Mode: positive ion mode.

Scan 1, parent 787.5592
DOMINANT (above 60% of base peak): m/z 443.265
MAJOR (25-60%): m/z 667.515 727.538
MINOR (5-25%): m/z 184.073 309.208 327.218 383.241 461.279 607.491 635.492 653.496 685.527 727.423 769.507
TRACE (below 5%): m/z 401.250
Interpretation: No confident match or formula. Retention time: 196 s.

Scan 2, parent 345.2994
DOMINANT (above 60% of base peak): m/z 327.289 [C20H39O3+]
MAJOR (25-60%): m/z 345.300 [precursor]
MINOR (5-25%): m/z 57.073 95.086 [C7H11+] 253.252 [C17H33O+] 283.267 327.216 328.081
TRACE (below 5%): m/z 71.087 [C5H11+] 85.101 [C6H13+]
Interpretation: Composition C20H41O4+; not identified further. Likely class: Glycerolipids. Confidence 1.00. Retention time: 190 s.

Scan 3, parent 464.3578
DOMINANT (above 60% of base peak): m/z 429.319 [C24H45O6+]
MAJOR (25-60%): m/z 411.309 [C24H43O5+] 464.356 [precursor]
MINOR (5-25%): m/z 127.039 [C6H7O3+] 267.268 [C18H35O+]
TRACE (below 5%): m/z 145.050 [C6H9O4+]
Interpretation: Likely formula C24H46O7 ([M+NH4]+, ion C24H50NO7+). Confidence 0.99. Retention time: 181 s.
Chance of each structure for C24H46O7 [M+NH4]+: CCCCCCCCCCCCCCCCCC(=O)OCC1OC(O)C(O)C(O)C1O 21%; CCCCCCCCCCCCCCCCCC(=O)OC1C(O)OC(CO)C(O)C1O 5%; CCCCCCCCCCCCCCCCCC(=O)OC1C(O)C(O)OC(CO)C1O 4%; CCCCCCCCCCCCCCCCCC(=O)OC1C(O)C(O)C(O)C(O)C1O 4%; CCCCCCCCCCCCCCCCCC(=O)OCC(O)C(O)C(O)C(O)C=O 3%; not listed 63%

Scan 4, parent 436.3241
DOMINANT (above 60% of base peak): m/z 401.290 [C22H41O6+]
MAJOR (25-60%): m/z 383.282 [C22H39O5+] 436.324 [precursor]
MINOR (5-25%): m/z 127.039 [C6H7O3+] 145.052 239.236 [C16H31O+]
TRACE (below 5%): m/z 97.029 [C5H5O2+] 365.263 419.306
Interpretation: Likely formula C22H42O7 ([M+NH4]+, ion C22H46NO7+). Confidence 0.97. Retention time: 126 s.
Chance of each structure for C22H42O7 [M+NH4]+: CCCCCCCCCCCCCCCC(=O)OCC1OC(O)C(O)C(O)C1O 14%; not listed 86%

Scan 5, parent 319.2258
DOMINANT (above 60% of base peak): m/z 301.217 [C20H29O2+] 319.225 [precursor]
MAJOR (25-60%): m/z 189.163 [C14H21+]
MINOR (5-25%): m/z 79.056 [C6H7+] 91.053 [C7H7+] 105.069 [C8H9+] 117.071 [C9H9+] 119.085 [C9H11+] 121.100 [C9H13+] 129.073 131.085 [C10H11+] 133.101 [C10H13+] 143.085 [C11H11+] 145.100 [C11H13+] 147.118 [C11H15+] 157.101 [C12H13+] 161.098 169.103 171.121 185.135 187.109 199.113 205.121 [C13H17O2+] 241.197 [C18H25+] 255.217 265.191 273.218 283.208 [C20H27O+]
Interpretation: Composition C20H31O3+; not identified further. Confidence 1.00. Retention time: 32 s.

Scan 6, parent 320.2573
DOMINANT (above 60% of base peak): m/z 303.232 [C20H31O2+]
MINOR (5-25%): m/z 91.055 [C7H7+] 105.071 [C8H9+] 117.070 [C9H9+] 119.086 [C9H11+] 131.086 [C10H11+] 145.101 [C11H13+] 175.149 [C13H19+] 183.118 201.128 267.211 [C20H27+] 285.220 [C20H29O+] 320.256 [precursor]
TRACE (below 5%): m/z 81.072 129.069 [C10H9+] 133.101 [C10H13+] 161.098 [C11H13O+] 257.189 [C18H25O+]
Interpretation: Composition C20H34NO2+; not identified further. Confidence 1.00. Retention time: 47 s.

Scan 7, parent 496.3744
DOMINANT (above 60% of base peak): m/z 496.374 [precursor]
MINOR (5-25%): m/z 453.333 [C23H50O6P+] 478.362
TRACE (below 5%): m/z 62.063 75.045 [C3H7O2+] 89.061 104.107 [C5H14NO+] 173.021 [C3H10O6P+] 184.073 [C5H15NO4P+] 195.067 283.175 324.359 342.364 355.356 [C23H47O2+] 435.322 [C23H48O5P+] 446.380 461.361 478.319 479.388 494.771
Interpretation: Composition C25H55NO6P+; not identified further. Confidence 0.93. Retention time: 235 s.

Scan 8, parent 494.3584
DOMINANT (above 60% of base peak): m/z 494.359 [precursor]
MAJOR (25-60%): m/z 322.347 [C22H44N+]
MINOR (5-25%): m/z 340.358 [C22H46NO+] 434.295 476.348 [C25H51NO5P+]
TRACE (below 5%): m/z 102.127 374.275 392.285 451.327 477.352
Interpretation: [M+H]+ of C25H52NO6P. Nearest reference: LPE O-20:1; the fit is partial. The chain is known only by its carbons and double bonds. Retention time: 234 s.

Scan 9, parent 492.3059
DOMINANT (above 60% of base peak): m/z 492.306 [precursor]
MINOR (5-25%): m/z 184.072 [C5H15NO4P+] 363.171 419.231 474.295 [C24H45NO6P+] 475.237 475.294
TRACE (below 5%): m/z 86.097 [C5H12N+] 88.112 [C5H14N+] 102.134 104.106 [C5H14NO+] 125.000 [C2H6O4P+] 251.046 [C12H12O4P+] 307.110 309.243 [C19H33O3+] 353.197 433.222 451.369
Interpretation: LPC 16:2, C24H46NO7P, [M+H]+; lysophosphatidylcholine by its class-specific fragments. Retention time: 64 s.

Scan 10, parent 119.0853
DOMINANT (above 60% of base peak): m/z 119.087 [precursor]
MAJOR (25-60%): m/z 59.053 91.055 [C7H7+]
MINOR (5-25%): m/z 51.027 65.041 77.040 78.048 103.054 [C8H7+] 104.061 115.054 117.074
TRACE (below 5%): m/z 50.019 62.015 79.055 [C6H7+] 117.066
Interpretation: Composition C9H11+; not identified further. Confidence 1.00. Retention time: 39 s.

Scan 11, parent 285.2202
DOMINANT (above 60% of base peak): m/z 285.222 [precursor]
MINOR (5-25%): m/z 128.062 129.071 [C10H9+] 131.085 [C10H11+] 141.070 [C11H9+] 145.101 [C11H13+] 169.099 183.116 [C14H15+] 201.128 [C14H17O+] 267.209 [C20H27+]
TRACE (below 5%): m/z 105.069 [C8H9+] 115.053 [C9H7+] 117.069 [C9H9+] 143.086 [C11H11+] 155.085 [C12H11+] 157.100 [C12H13+] 159.079 [C11H11O+] 168.093 171.115 173.097 [C12H13O+] 197.131 199.147 [C15H19+] 201.162 211.148 [C16H19+] 225.159 229.166 241.197 [C18H25+] 243.209 [C18H27+]
Interpretation: Composition C20H29O+; not identified further. Confidence 1.00. Retention time: 47 s.

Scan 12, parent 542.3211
DOMINANT (above 60% of base peak): m/z 542.322 [precursor]
MINOR (5-25%): m/z 184.073 [C5H15NO4P+] 524.311 [C28H47NO6P+] 525.179
TRACE (below 5%): m/z 104.108 [C5H14NO+] 125.000 [C2H6O4P+] 337.024 469.112 483.240
Interpretation: [M+H]+ of LPC 20:5, C28H48NO7P (rule-based lipid annotation). Double-bond position and branching are not determined. Retention time: 67 s.

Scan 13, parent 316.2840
DOMINANT (above 60% of base peak): m/z 281.248 [C18H33O2+] 299.257 [C18H35O3+]
MINOR (5-25%): m/z 81.071 [C6H9+] 95.086 [C7H11+] 109.102 [C8H13+] 141.126 147.116 [C11H15+] 235.238 245.224 253.254 [C17H33O+] 263.234 316.284 [precursor]
TRACE (below 5%): m/z 83.087 [C6H11+] 97.102 [C7H13+] 123.117 [C9H15+] 155.142
Interpretation: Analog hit: Nephromopsic acid | CCCCCCCCCCCCCC1OC(=O)C(C)C1C(=O)O | [M+NH4]+ | delta -27.9949 | -CO. Formula C18H34O3, [M+NH4]+. The link is tentative. Retention time: 65 s.

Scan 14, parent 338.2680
DOMINANT (above 60% of base peak): m/z 303.231 [C20H31O2+]
MAJOR (25-60%): m/z 285.220 [C20H29O+]
MINOR (5-25%): m/z 67.056 81.072 91.055 [C7H7+] 93.071 [C7H9+] 95.086 [C7H11+] 105.070 [C8H9+] 117.070 [C9H9+] 119.086 [C9H11+] 129.070 [C10H9+] 131.086 [C10H11+] 133.102 [C10H13+] 141.069 [C11H9+] 145.101 [C11H13+] 157.100 [C12H13+] 159.117 [C12H15+] 161.096 [C11H13O+] 169.101 [C13H13+] 175.148 [C13H19+] 183.116 [C14H15+] 187.112 189.163 [C14H21+] 201.127 219.136 237.185 [C15H25O2+] 257.190 [C18H25O+] 267.210 [C20H27+]
Interpretation: Composition C20H36NO3+; not identified further. Confidence 0.94. Retention time: 48 s.

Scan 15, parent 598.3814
DOMINANT (above 60% of base peak): m/z 598.384 [precursor]
MINOR (5-25%): m/z 184.074 [C5H15NO4P+] 511.359 580.371
TRACE (below 5%): m/z 73.030 [C3H5O2+] 104.107 [C5H14NO+] 133.089 435.242 458.270 [C23H41NO6P+] 478.262 478.358 492.344 502.263 510.347 510.366 525.169 538.270 538.283 538.330 [C29H49NO6P+] 538.358 580.402 581.232 581.245 581.278 581.488
Interpretation: Level 3: LPC 24:5 | C32H56NO7P | [M+H]+. Retention time: 126 s.

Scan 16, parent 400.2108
DOMINANT (above 60% of base peak): m/z 88.113 133.065 [C9H9O+] 233.116 [C14H17O3+]
MAJOR (25-60%): m/z 119.085 [C9H11+] 159.115 187.111 [C13H15O+] 400.211 [precursor]
MINOR (5-25%): m/z 83.050 [C5H7O+] 157.099 169.101 [C13H13+] 337.173 339.978 365.304 383.185 [C23H27O5+]
TRACE (below 5%): m/z 105.067 249.111 [C14H17O4+] 300.158 [C18H22NO3+] 383.212
Interpretation: Composition C23H30NO5+; not identified further. Confidence 0.99. Retention time: 66 s.

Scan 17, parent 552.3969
DOMINANT (above 60% of base peak): m/z 552.394
MAJOR (25-60%): m/z 184.073 [C5H15NO4P+] 496.337 [C24H51NO7P+] 511.197
MINOR (5-25%): m/z 295.193 296.198 [C13H31NO4P+] 455.136 478.322 535.289
TRACE (below 5%): m/z 104.108 [C5H14NO+] 185.072 186.077 313.204 314.212 [C13H33NO5P+] 494.361 [C25H53NO6P+] 529.212
Interpretation: lysophosphatidylcholine; LPC 20:0; C28H58NO7P; [M+H]+. Branching and the place of the chain on the backbone are not determined. Retention time: 137 s.

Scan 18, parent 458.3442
DOMINANT (above 60% of base peak): m/z 315.179 [C16H27O6+] 441.319 [C25H45O6+] 458.348 [precursor]
MINOR (5-25%): m/z 89.062 121.063 133.085 165.090 209.116 [C12H17O3+] 247.206 [C17H27O+] 291.223 291.240 400.347
TRACE (below 5%): m/z 177.111 227.182 [C17H23+] 247.179
Interpretation: Likely formula C25H44O6 ([M+NH4]+, ion C25H48NO6+). Confidence 0.97. Retention time: 93 s.
Chance of each structure for C25H44O6 [M+NH4]+: CCCCCCC(C)(C)c1ccc(OCCOCCOCCOCCOCCO)cc1 50%; CCCCCCCCCc1ccc(OCCOCCOCCOCCOCCO)cc1 6%; CCC(C)CCC(CC)c1ccc(OCCOCCOCCOCCOCCO)cc1 4%; CCCCCC(C)(CC)c1ccc(OCCOCCOCCOCCOCCO)cc1 4%; not listed 36%

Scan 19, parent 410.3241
DOMINANT (above 60% of base peak): m/z 357.277 [C24H37O2+]
MINOR (5-25%): m/z 339.269 [C24H35O+] 375.288 [C24H39O3+] 393.303 [C24H41O4+] 410.325 [precursor]
TRACE (below 5%): m/z 149.024 [C8H5O3+] 321.256 [C24H33+]
Interpretation: [M+NH4]+ of C24H40O4: ChenoDeoxyCholic acid, CC(CCC(=O)O)C1CCC2C3C(O)CC4CC(O)CCC4(C)C3CCC12C, or an isomer much like it. Confidence 0.95. Retention time: 40 s.
Chance of each structure for C24H40O4 [M+NH4]+: Deoxycholic acid, CC(CCC(=O)O)C1CCC2C3CCC4CC(O)CCC4(C)C3CC(O)C12C 30%; ChenoDeoxyCholic acid, CC(CCC(=O)O)C1CCC2C3C(O)CC4CC(O)CCC4(C)C3CCC12C 11%; Hyodeoxycholic acid, CC(CCC(=O)O)C1CCC2C3CC(O)C4CC(O)CCC4(C)C3CCC12C 9%; 11beta,12beta-Dihydroxy-5beta-cholan-24-oic Acid, CC(CCC(=O)O)C1CCC2C3CCC4CCCCC4(C)C3C(O)C(O)C12C 5%; CC(CCC(=O)O)C1CCC2C3CCC4CC(O)CCC4(C)C3C(O)CC12C 5%; not listed 40%

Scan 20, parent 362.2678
DOMINANT (above 60% of base peak): m/z 327.231 [C22H31O2+]
MAJOR (25-60%): m/z 117.070 [C9H9+] 129.070 [C10H9+] 131.085 [C10H11+] 143.085 [C11H11+] 145.102 [C11H13+] 157.101 [C12H13+] 171.116 [C13H15+]
MINOR (5-25%): m/z 91.055 [C7H7+] 93.070 [C7H9+] 105.070 [C8H9+] 119.086 [C9H11+] 133.101 [C10H13+] 141.071 [C11H9+] 147.117 [C11H15+] 159.116 [C12H15+] 161.132 [C12H17+] 169.100 [C13H13+] 173.132 [C13H17+] 183.117 [C14H15+] 185.131 197.131 199.147 [C15H19+] 213.163 [C16H21+] 267.212 [C20H27+] 309.221 [C22H29O+] 344.255 362.269 [precursor]
Interpretation: Tentative composition C22H36NO3+. Confidence 0.82. Retention time: 48 s.

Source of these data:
Sample origin: Rattus norvegicus
Treatment: caloric restriction 40%
Genotype: high capacity runner
Feeding state: Fast
Time: 52 weeks of diet
Method: reversed phase LC-QTOF
Material: plasma
Study: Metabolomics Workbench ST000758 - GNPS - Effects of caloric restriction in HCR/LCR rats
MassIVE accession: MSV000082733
